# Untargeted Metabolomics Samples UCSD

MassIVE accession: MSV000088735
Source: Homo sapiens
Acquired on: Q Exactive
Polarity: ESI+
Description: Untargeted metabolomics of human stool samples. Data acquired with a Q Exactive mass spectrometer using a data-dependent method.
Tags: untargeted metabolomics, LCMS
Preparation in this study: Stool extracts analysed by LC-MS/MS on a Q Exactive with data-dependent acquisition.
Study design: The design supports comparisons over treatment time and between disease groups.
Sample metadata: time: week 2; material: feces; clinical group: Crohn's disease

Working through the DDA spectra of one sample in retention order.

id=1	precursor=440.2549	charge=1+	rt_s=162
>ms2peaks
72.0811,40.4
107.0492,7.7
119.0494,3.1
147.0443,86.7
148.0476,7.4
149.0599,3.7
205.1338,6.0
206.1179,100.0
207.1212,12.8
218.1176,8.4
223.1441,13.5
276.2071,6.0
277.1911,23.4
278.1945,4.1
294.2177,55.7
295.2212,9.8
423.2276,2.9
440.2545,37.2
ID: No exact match. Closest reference: Dicoumaroyl Spermidine, O=C(C=Cc1ccc(O)cc1)NCCCCNCCCNC(=O)C=Cc1ccc(O)cc1 ([M+H]+ 438.2387), shifted by +2.0157 (+H2). 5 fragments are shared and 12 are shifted. So [M+H]+ of C25H33N3O4. Likely change: two more hydrogens (a reduced form). The link is tentative.
Annotated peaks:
  72.0811: C4H10N+
  119.0494: C8H7O+
  147.0443: C9H7O2+
  149.0599: C9H9O2+
  205.1338: C12H17N2O+
  206.1179: C12H16NO2+
  223.1441: C12H19N2O2+
  276.2071: C16H26N3O+
  277.1911: C16H25N2O2+
  294.2177: C16H28N3O2+
  423.2276: C25H31N2O4+ loss of NH3
  440.2545: C25H34N3O4+ (precursor)

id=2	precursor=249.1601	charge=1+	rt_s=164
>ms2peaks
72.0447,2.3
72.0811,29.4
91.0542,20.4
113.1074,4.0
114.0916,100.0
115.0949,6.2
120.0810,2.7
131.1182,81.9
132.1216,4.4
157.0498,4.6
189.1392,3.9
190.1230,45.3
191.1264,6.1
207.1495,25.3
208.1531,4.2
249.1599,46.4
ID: Composition C14H21N2O2+; not identified further. Class: Benzene and substituted derivatives. Estimated probability 1.00.
Annotated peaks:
  72.0811: C4H10N+
  91.0542: C7H7+
  113.1074: C6H13N2+
  114.0916: C6H12NO+
  131.1182: C6H15N2O+
  190.1230: C12H16NO+ loss of C2H5NO
  207.1495: C12H19N2O+ loss of C2H2O
  249.1599: C14H21N2O2+ (precursor)

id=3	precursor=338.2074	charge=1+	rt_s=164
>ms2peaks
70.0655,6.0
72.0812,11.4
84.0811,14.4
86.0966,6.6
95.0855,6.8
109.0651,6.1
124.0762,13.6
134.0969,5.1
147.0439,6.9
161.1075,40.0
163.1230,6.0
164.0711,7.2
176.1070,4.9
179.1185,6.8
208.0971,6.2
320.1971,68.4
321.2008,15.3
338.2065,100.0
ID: Tentative composition C17H28N3O4+. Estimated probability 0.68.
Annotated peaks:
  70.0655: C4H8N+
  72.0812: C4H10N+
  84.0811: C5H10N+
  86.0966: C5H12N+
  95.0855: C7H11+
  109.0651: C7H9O+
  124.0762: C7H10NO+
  134.0969: C9H12N+
  147.0439: C9H7O2+
  161.1075: C10H13N2+
  163.1230: C10H15N2+
  164.0711: C9H10NO2+
  176.1070: C11H14NO+
  179.1185: C10H15N2O+
  208.0971: C11H14NO3+
  320.1971: C17H26N3O3+ loss of H2O
  338.2065: C17H28N3O4+ (precursor)

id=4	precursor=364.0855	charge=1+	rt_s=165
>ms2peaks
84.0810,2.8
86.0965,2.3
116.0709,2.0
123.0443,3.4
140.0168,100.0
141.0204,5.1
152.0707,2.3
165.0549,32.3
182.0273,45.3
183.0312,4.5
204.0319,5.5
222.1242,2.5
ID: Ion C17H18NO6S+, likely [M+H]+ of C17H17NO6S; structure open. Estimated probability 0.95.
Annotated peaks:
  140.0168: C6H6NOS+
  165.0549: C9H9O3+
  182.0273: C8H8NO2S+
  204.0319: C7H10NO4S+

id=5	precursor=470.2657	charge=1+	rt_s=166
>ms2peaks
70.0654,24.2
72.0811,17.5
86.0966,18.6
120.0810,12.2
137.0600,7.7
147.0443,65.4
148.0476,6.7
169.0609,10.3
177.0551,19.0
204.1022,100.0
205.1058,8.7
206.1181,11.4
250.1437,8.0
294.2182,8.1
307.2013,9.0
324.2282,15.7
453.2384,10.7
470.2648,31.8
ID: Ion C26H36N3O5+, likely [M+H]+ of C26H35N3O5; structure open. Estimated probability 0.96.
Annotated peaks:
  70.0654: C4H8N+
  72.0811: C4H10N+
  86.0966: C5H12N+
  120.0810: C8H10N+
  137.0600: C8H9O2+
  147.0443: C9H7O2+
  169.0609: C7H9N2O3+
  177.0551: C10H9O3+
  204.1022: C12H14NO2+
  206.1181: C12H16NO2+
  250.1437: C14H20NO3+
  294.2182: C16H28N3O2+
  307.2013: C17H27N2O3+
  324.2282: C17H30N3O3+
  453.2384: C26H33N2O5+ loss of NH3
  470.2648: C26H36N3O5+ (precursor)
